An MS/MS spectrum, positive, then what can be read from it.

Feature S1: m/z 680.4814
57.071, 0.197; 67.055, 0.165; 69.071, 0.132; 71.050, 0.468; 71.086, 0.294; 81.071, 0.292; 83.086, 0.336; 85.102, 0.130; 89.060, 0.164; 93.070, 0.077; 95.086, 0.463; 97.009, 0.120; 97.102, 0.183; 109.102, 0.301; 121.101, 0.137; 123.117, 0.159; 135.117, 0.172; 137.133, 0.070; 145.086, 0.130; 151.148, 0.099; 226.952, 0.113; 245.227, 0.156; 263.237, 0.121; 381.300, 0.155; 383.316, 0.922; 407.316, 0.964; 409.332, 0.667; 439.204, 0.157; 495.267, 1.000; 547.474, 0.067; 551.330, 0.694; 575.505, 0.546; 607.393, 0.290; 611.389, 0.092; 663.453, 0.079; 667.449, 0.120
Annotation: Composition C42H67NO4P+; not identified further. This ion alone may not settle the call. (p = 0.97). It comes off at 864 s. Energy setting: 27.5.
Peak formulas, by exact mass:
57.071 C4H9+
67.055 C5H7+
69.071 C5H9+
71.050 C4H7O+
71.086 C5H11+
81.071 C6H9+
83.086 C6H11+
85.102 C6H13+
93.070 C7H9+
95.086 C7H11+
97.102 C7H13+
109.102 C8H13+
121.101 C9H13+
123.117 C9H15+
135.117 C10H15+
137.133 C10H17+
151.148 C11H19+
245.227 C18H29+
263.237 C18H31O+
439.204 C26H32O4P+
495.267 C30H40O4P+
551.330 C34H48O4P+
607.393 C38H56O4P+

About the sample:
Sample origin: Homo sapiens
Acquired on: Thermo Q Exactive Orbitrap
Extract: hexane phase
Treatment: adipogenic differentiation cocktail
Strain: TERT-hWA
Method: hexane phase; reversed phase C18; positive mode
Time: day 19
Material: Adipocyte spheroids
Title: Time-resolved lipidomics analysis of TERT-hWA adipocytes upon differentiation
